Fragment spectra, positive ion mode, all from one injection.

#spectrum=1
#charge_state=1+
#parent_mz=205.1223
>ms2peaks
{205.122, 100%} "C13H17O2+ precursor",
{193.099, 15%},
{187.112, 19%} "C13H15O+",
{184.093, 32%},
{175.088, 16%},
{173.060, 40%},
{163.112, 30%} "C11H15O+",
{159.117, 25%} "C12H15+",
{149.060, 68%} "C9H9O2+",
{147.117, 12%} "C11H15+",
{147.081, 12%} "C10H11O+",
{145.101, 42%} "C11H13+",
{145.065, 51%} "C10H9O+",
{143.054, 11%},
{131.086, 13%} "C10H11+",
{121.065, 13%} "C8H9O+",
{119.086, 17%} "C9H11+",
{117.070, 27%} "C9H9+",
{109.065, 12%} "C7H9O+",
{105.070, 15%} "C8H9+",
{93.070, 14%} "C7H9+",
{69.034, 17%} "C4H5O+"
Call: The ion is C13H17O2+. tR 3.9 min.

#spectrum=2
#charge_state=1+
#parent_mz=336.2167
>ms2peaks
{336.218, 100%} "C19H30NO4+ precursor",
{319.214, 4%},
{319.158, 1%},
{318.206, 42%} "C19H28NO3+",
{317.174, 1%},
{300.195, 10%} "C19H26NO2+",
{290.211, 3%} "C18H28NO2+",
{272.201, 2%} "C18H26NO+",
{251.125, 1%},
{161.096, 1%},
{149.096, 1%},
{135.080, 1%},
{125.096, 2%},
{123.080, 1%},
{109.101, 1%},
{109.065, 1%},
{107.086, 1%},
{105.070, 1%},
{99.044, 1%},
{95.086, 1%},
{93.070, 1%},
{81.070, 1%}
Call: Ion C19H30NO4+, likely [M+H]+ of C19H29NO4; structure open. tR 3.4 min.
Possible structures for C19H29NO4 [M+H]+ (probability): 28% Cinnabaramide A, CCCCCCC1C(=O)NC2(C(O)C3C=CCCC3)C(=O)OC12C; 72% something else

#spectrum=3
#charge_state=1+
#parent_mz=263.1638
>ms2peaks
{263.164, 51%} "C16H23O3+ precursor",
{245.154, 35%} "C16H21O2+",
{177.091, 33%} "C11H13O2+",
{159.081, 18%} "C11H11O+",
{157.101, 18%} "C12H13+",
{155.107, 54%} "C9H15O2+",
{151.112, 20%} "C10H15O+",
{147.117, 17%} "C11H15+",
{139.037, 74%},
{135.080, 26%} "C9H11O+",
{133.101, 29%} "C10H13+",
{131.085, 19%} "C10H11+",
{127.112, 100%} "C8H15O+",
{109.065, 18%} "C7H9O+",
{107.085, 26%} "C8H11+",
{105.070, 16%} "C8H9+",
{99.044, 38%} "C5H7O2+",
{95.086, 20%} "C7H11+",
{95.049, 16%} "C6H7O+",
{93.070, 18%} "C7H9+",
{81.070, 22%} "C6H9+",
{71.049, 55%} "C4H7O+"
Call: The ion is C16H23O3+. tR 4.0 min.

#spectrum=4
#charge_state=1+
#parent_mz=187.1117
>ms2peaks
{187.112, 100%} "C13H15O+ precursor",
{176.078, 3%},
{172.088, 3%},
{169.101, 3%} "C13H13+",
{169.065, 3%},
{159.117, 12%} "C12H15+",
{159.081, 12%} "C11H11O+",
{145.101, 15%} "C11H13+",
{145.065, 28%} "C10H9O+",
{143.054, 3%},
{141.070, 3%} "C11H9+",
{133.065, 4%} "C9H9O+",
{131.086, 10%} "C10H11+",
{123.080, 3%},
{117.070, 4%} "C9H9+",
{107.049, 4%} "C7H7O+",
{105.070, 3%} "C8H9+",
{95.085, 2%} "C7H11+",
{93.070, 3%} "C7H9+",
{81.070, 4%} "C6H9+",
{79.054, 3%} "C6H7+",
{55.055, 3%} "C4H7+"
Call: The ion is C13H15O+. tR 3.3 min.

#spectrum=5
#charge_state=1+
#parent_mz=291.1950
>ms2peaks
{291.195, 100%} "C18H27O3+ precursor",
{273.185, 33%} "C18H25O2+",
{205.123, 25%},
{175.112, 15%} "C12H15O+",
{163.112, 57%} "C11H15O+",
{149.096, 35%} "C10H13O+",
{145.101, 23%} "C11H13+",
{135.080, 21%} "C9H11O+",
{133.101, 16%} "C10H13+",
{125.096, 16%},
{123.080, 25%},
{121.101, 15%} "C9H13+",
{121.065, 16%} "C8H9O+",
{119.086, 25%} "C9H11+",
{109.101, 16%} "C8H13+",
{109.065, 21%} "C7H9O+",
{107.086, 21%} "C8H11+",
{99.044, 21%},
{95.086, 19%} "C7H11+",
{93.070, 18%} "C7H9+",
{83.049, 40%} "C5H7O+",
{81.070, 23%} "C6H9+"
Call: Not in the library, but it fragments like Normethandrone (CC1(O)CCC2C3CCC4=CC(=O)CCC4C3CCC21C) offset by +1.9793 = +O -CH2. That gives C18H26O3 ([M+H]+). The link is tentative. tR 4.1 min.

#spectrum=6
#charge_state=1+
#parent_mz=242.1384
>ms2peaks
{242.139, 15%} "C12H20NO4+ precursor",
{197.136, 6%},
{196.133, 100%} "C11H18NO2+",
{168.138, 25%} "C10H18NO+",
{137.096, 3%},
{130.050, 6%} "C5H8NO3+",
{125.096, 6%},
{95.086, 4%},
{84.045, 5%} "C4H6NO+"
Call: Ion C12H20NO4+, likely [M+H]+ of C12H19NO4; structure open. Likely class: Carboxylic acids and derivatives. tR 3.5 min.

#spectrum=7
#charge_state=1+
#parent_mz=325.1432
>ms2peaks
{325.144, 59%} "C20H21O4+ precursor",
{271.096, 12%} "C16H15O4+",
{245.081, 11%} "C14H13O4+",
{191.070, 28%} "C11H11O3+",
{187.075, 10%} "C12H11O2+",
{185.096, 17%} "C13H13O+",
{179.070, 19%} "C10H11O3+",
{178.063, 51%} "C10H10O3+•",
{177.055, 57%} "C10H9O3+",
{165.055, 11%} "C9H9O3+",
{161.096, 12%} "C11H13O+",
{153.055, 42%} "C8H9O3+",
{147.080, 28%} "C10H11O+",
{147.044, 14%} "C9H7O2+",
{146.036, 17%} "C9H6O2+•",
{145.065, 12%} "C10H9O+",
{137.060, 12%} "C8H9O2+",
{133.065, 76%} "C9H9O+",
{131.049, 12%} "C9H7O+",
{121.065, 13%} "C8H9O+",
{117.070, 14%} "C9H9+",
{107.049, 100%} "C7H7O+"
Call: The ion is C20H21O4+. tR 3.8 min.

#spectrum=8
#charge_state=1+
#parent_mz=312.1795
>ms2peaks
{312.181, 100%} "C16H26NO5+ precursor",
{294.171, 12%} "C16H24NO4+",
{266.175, 44%} "C15H24NO3+",
{248.164, 13%} "C15H22NO2+",
{237.091, 18%},
{214.107, 8%} "C10H16NO4+",
{196.097, 27%} "C10H14NO3+",
{168.102, 50%} "C9H14NO2+",
{167.107, 14%} "C10H15O2+",
{151.039, 40%} "C8H7O3+",
{150.092, 62%} "C9H12NO+",
{149.060, 14%} "C9H9O2+",
{125.096, 11%},
{125.060, 9%} "C7H9O2+",
{108.081, 78%} "C7H10N+",
{107.086, 12%} "C8H11+",
{105.034, 15%} "C7H5O+",
{99.081, 33%} "C6H11O+",
{93.070, 8%} "C7H9+",
{81.070, 10%} "C6H9+",
{71.086, 40%} "C5H11+",
{70.066, 15%} "C4H8N+"
Call: Best ion formula, uncertain: C16H26NO5+. tR 3.4 min.

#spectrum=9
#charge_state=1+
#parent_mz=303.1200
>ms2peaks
{303.121, 100%} "C15H20NaO5+ precursor",
{285.149, 4%},
{258.197, 4%},
{175.112, 5%} "C12H15O+",
{161.097, 3%} "C11H13O+",
{157.101, 4%} "C12H13+",
{151.039, 5%} "C8H7O3+",
{149.096, 3%} "C10H13O+",
{145.101, 4%} "C11H13+",
{135.081, 5%} "C9H11O+",
{133.101, 4%} "C10H13+",
{123.044, 3%} "C7H7O2+",
{119.086, 4%} "C9H11+",
{109.065, 5%} "C7H9O+",
{107.086, 5%} "C8H11+",
{99.044, 4%} "C5H7O2+",
{95.086, 5%} "C7H11+",
{95.049, 5%} "C6H7O+",
{94.065, 3%},
{93.070, 6%} "C7H9+",
{83.049, 3%} "C5H7O+",
{81.070, 4%} "C6H9+"
Call: Ion C15H20NaO5+, likely [M+Na]+ of C15H20O5; structure open. tR 3.8 min.
Possible structures for C15H20O5 [M+Na]+ (probability): 5% CC1=CC2OC3C(O)C(O)C(C)(C2(C=O)CC1)C31CO1; 5% Phaseic acid, CC(C=CC1(O)C2(C)COC1(C)CC(=O)C2)=CC(=O)O; 3% Hymenoflorin, CC1CC2OC(=O)C(O)(CO)C2CC2(C)C(=O)C=CC12; 87% something else

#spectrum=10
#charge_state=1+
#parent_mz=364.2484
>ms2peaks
{364.249, 100%} "C21H34NO4+ precursor",
{347.243, 3%},
{347.185, 1%},
{346.238, 35%} "C21H32NO3+",
{329.231, 1%},
{328.227, 7%} "C21H30NO2+",
{318.243, 2%} "C20H32NO2+",
{300.233, 2%} "C20H30NO+",
{284.238, 1%},
{249.146, 4%},
{207.100, 1%},
{149.096, 1%},
{135.080, 1%},
{125.096, 1%},
{123.080, 1%},
{109.064, 1%},
{107.085, 1%},
{99.044, 2%} "C5H7O2+",
{95.085, 1%},
{93.070, 1%},
{81.070, 1%}
Call: The ion is C21H34NO4+. tR 3.9 min.

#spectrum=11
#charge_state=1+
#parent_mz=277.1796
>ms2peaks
{277.180, 100%} "C17H25O3+ precursor",
{259.169, 36%} "C17H23O2+",
{241.159, 19%} "C17H21O+",
{219.138, 28%} "C14H19O2+",
{201.127, 43%} "C14H17O+",
{199.148, 21%},
{161.096, 25%},
{159.117, 35%} "C12H15+",
{157.101, 20%} "C12H13+",
{149.096, 47%} "C10H13O+",
{137.096, 18%},
{135.081, 63%} "C9H11O+",
{125.096, 54%},
{123.080, 41%},
{119.086, 23%} "C9H11+",
{111.081, 20%},
{109.065, 39%} "C7H9O+",
{107.086, 41%} "C8H11+",
{99.080, 24%} "C6H11O+",
{99.044, 36%} "C5H7O2+",
{95.086, 27%} "C7H11+",
{93.070, 27%} "C7H9+"
Call: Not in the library, but it fragments like 7alpha-Hydroxydehydrocostus lactone (C=C1CCC2(O)C(=C)C(=O)OC2C2C(=C)CCC12) offset by +30.0470 = +C2H6. That gives C17H24O3 ([M+H]+). The link is tentative. tR 3.3 min.

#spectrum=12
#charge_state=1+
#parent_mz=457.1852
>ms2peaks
{296.136, 11%},
{295.133, 100%} "C19H19O3+",
{277.122, 4%} "C19H17O2+",
{253.086, 18%} "C16H13O3+",
{241.086, 6%} "C15H13O3+",
{235.075, 3%},
{215.070, 5%} "C13H11O3+",
{187.075, 3%},
{185.096, 5%} "C13H13O+",
{173.096, 7%} "C12H13O+",
{149.060, 4%} "C9H9O2+",
{148.052, 7%},
{147.080, 10%} "C10H11O+",
{147.044, 35%} "C9H7O2+",
{139.039, 3%},
{135.044, 5%} "C8H7O2+",
{133.065, 13%} "C9H9O+",
{123.044, 11%} "C7H7O2+",
{117.070, 3%},
{107.049, 15%} "C7H7O+",
{89.060, 3%},
{85.028, 7%} "C4H5O2+"
Call: The ion is C25H29O8+. tR 3.5 min.

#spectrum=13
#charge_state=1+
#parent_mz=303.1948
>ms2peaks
{303.196, 100%} "C19H27O3+ precursor",
{285.185, 34%} "C19H25O2+",
{175.112, 25%} "C12H15O+",
{175.076, 18%} "C11H11O2+",
{157.101, 19%} "C12H13+",
{151.039, 22%} "C8H7O3+",
{149.096, 18%} "C10H13O+",
{145.101, 28%} "C11H13+",
{137.096, 18%} "C9H13O+",
{137.060, 23%} "C8H9O2+",
{135.081, 23%} "C9H11O+",
{133.101, 21%} "C10H13+",
{131.086, 23%} "C10H11+",
{119.086, 26%} "C9H11+",
{109.065, 31%} "C7H9O+",
{107.086, 19%} "C8H11+",
{105.070, 25%} "C8H9+",
{97.065, 21%} "C6H9O+",
{95.086, 28%} "C7H11+",
{95.049, 24%} "C6H7O+",
{93.070, 25%} "C7H9+",
{81.070, 52%} "C6H9+"
Call: The ion is best explained as C19H27O3+. tR 3.9 min.

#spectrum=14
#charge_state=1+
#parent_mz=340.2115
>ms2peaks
{340.212, 100%} "C18H30NO5+ precursor",
{322.201, 64%} "C18H28NO4+",
{304.190, 35%} "C18H26NO3+",
{286.180, 18%} "C18H24NO2+",
{172.133, 23%} "C9H18NO2+",
{168.139, 24%} "C10H18NO+",
{154.123, 25%} "C9H16NO+",
{153.091, 21%} "C9H13O2+",
{151.076, 20%} "C9H11O2+",
{150.091, 30%} "C9H12NO+",
{137.096, 36%} "C9H13O+",
{125.096, 22%},
{123.081, 25%},
{119.086, 16%} "C9H11+",
{109.101, 20%} "C8H13+",
{109.065, 23%} "C7H9O+",
{107.086, 55%} "C8H11+",
{105.070, 18%} "C8H9+",
{95.085, 31%} "C7H11+",
{93.070, 21%} "C7H9+",
{81.070, 23%} "C6H9+",
{67.055, 16%} "C5H7+"
Call: The ion is C18H30NO5+. tR 4.2 min.

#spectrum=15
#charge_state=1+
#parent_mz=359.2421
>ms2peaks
{217.144, 9%} "C11H21O4+",
{199.133, 10%} "C11H19O3+",
{184.073, 12%} "C9H12O4+•",
{149.096, 8%} "C10H13O+",
{143.107, 19%} "C8H15O2+",
{135.081, 8%} "C9H11O+",
{127.112, 9%} "C8H15O+",
{125.096, 94%},
{123.081, 9%},
{109.101, 9%} "C8H13+",
{109.065, 9%} "C7H9O+",
{107.086, 48%} "C8H11+",
{97.101, 100%} "C7H13+",
{95.086, 11%} "C7H11+",
{83.086, 39%} "C6H11+",
{83.049, 9%} "C5H7O+",
{81.070, 28%} "C6H9+",
{79.054, 41%} "C6H7+",
{69.070, 15%} "C5H9+",
{69.034, 9%} "C4H5O+",
{67.055, 18%} "C5H7+",
{55.055, 56%} "C4H7+"
Call: Level 4: C19H34O6 | [M+H]+. tR 4.2 min.

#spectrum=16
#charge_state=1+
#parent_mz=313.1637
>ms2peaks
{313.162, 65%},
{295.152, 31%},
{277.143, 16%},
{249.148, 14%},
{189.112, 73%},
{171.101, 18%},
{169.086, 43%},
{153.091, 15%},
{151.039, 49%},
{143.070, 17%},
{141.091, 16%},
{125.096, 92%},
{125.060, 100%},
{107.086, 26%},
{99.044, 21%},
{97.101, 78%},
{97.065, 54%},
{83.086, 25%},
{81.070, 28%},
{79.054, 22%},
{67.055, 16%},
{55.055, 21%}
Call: No annotation. tR 3.8 min.

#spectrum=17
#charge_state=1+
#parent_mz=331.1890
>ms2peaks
{331.189, 100%} "C20H27O4+ precursor",
{313.180, 9%} "C20H25O3+",
{253.086, 9%},
{211.077, 10%},
{189.127, 11%} "C13H17O+",
{183.080, 9%} "C13H11O+",
{165.091, 8%} "C10H13O2+",
{161.096, 9%} "C11H13O+",
{151.076, 21%} "C9H11O2+",
{149.096, 10%} "C10H13O+",
{147.116, 10%} "C11H15+",
{145.101, 8%} "C11H13+",
{137.060, 18%} "C8H9O2+",
{135.080, 8%} "C9H11O+",
{133.101, 8%} "C10H13+",
{119.086, 9%} "C9H11+",
{109.065, 11%} "C7H9O+",
{107.086, 8%} "C8H11+",
{99.044, 16%} "C5H7O2+",
{95.086, 9%} "C7H11+",
{95.049, 10%} "C6H7O+",
{81.070, 8%} "C6H9+"
Call: The ion is C20H27O4+. tR 3.9 min.

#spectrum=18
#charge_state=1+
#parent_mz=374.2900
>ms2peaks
{311.222, 98%} "C18H31O4+",
{293.211, 64%} "C18H29O3+",
{211.169, 96%} "C13H23O2+",
{193.159, 77%} "C13H21O+",
{163.112, 57%} "C11H15O+",
{161.096, 52%} "C11H13O+",
{149.096, 65%} "C10H13O+",
{137.096, 54%} "C9H13O+",
{135.080, 60%} "C9H11O+",
{127.112, 73%} "C8H15O+",
{125.096, 80%},
{123.080, 88%},
{121.101, 69%} "C9H13+",
{119.086, 76%} "C9H11+",
{109.101, 48%} "C8H13+",
{109.065, 68%} "C7H9O+",
{107.086, 100%} "C8H11+",
{105.070, 49%} "C8H9+",
{99.044, 95%} "C5H7O2+",
{95.085, 67%} "C7H11+",
{93.070, 47%} "C7H9+",
{71.049, 51%} "C4H7O+"
Call: The ion is best explained as C20H40NO5+. tR 4.0 min.

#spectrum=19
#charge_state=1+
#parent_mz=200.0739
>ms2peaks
{200.075, 6%} "C9H14NO2S+ precursor",
{182.154, 5%},
{171.117, 4%},
{157.101, 10%},
{155.016, 68%} "C7H7O2S+",
{143.086, 4%},
{143.071, 4%},
{124.052, 5%},
{119.060, 32%},
{110.068, 4%},
{109.065, 100%} "C7H9O+",
{107.049, 13%} "C7H7O+",
{95.086, 8%} "C7H11+",
{95.049, 4%} "C6H7O+",
{93.070, 5%} "C7H9+",
{91.054, 56%} "C7H7+",
{81.070, 4%},
{74.097, 5%},
{69.070, 6%} "C5H9+",
{67.055, 6%} "C5H7+",
{65.039, 4%},
{55.055, 4%} "C4H7+"
Call: The ion is C9H14NO2S+. Likely class: Benzene and substituted derivatives. tR 4.1 min.

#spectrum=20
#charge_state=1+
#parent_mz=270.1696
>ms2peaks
{270.170, 100%} "C14H24NO4+ precursor",
{252.159, 16%} "C14H22NO3+",
{234.149, 8%} "C14H20NO2+",
{212.129, 6%} "C11H18NO3+",
{211.075, 7%},
{194.118, 11%} "C11H16NO2+",
{184.133, 10%} "C10H18NO2+",
{183.081, 7%},
{166.123, 9%} "C10H16NO+",
{165.070, 7%},
{158.118, 6%} "C8H16NO2+",
{140.107, 7%} "C8H14NO+",
{127.075, 8%} "C7H11O2+",
{125.060, 10%} "C7H9O2+",
{123.080, 7%},
{113.060, 7%} "C6H9O2+",
{112.076, 10%} "C6H10NO+",
{95.086, 11%} "C7H11+",
{85.065, 6%} "C5H9O+",
{85.029, 6%} "C4H5O2+",
{83.049, 6%} "C5H7O+",
{70.065, 10%} "C4H8N+"
Call: The ion is C14H24NO4+. tR 3.3 min.

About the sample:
Mass spectrometer: Q Exactive
This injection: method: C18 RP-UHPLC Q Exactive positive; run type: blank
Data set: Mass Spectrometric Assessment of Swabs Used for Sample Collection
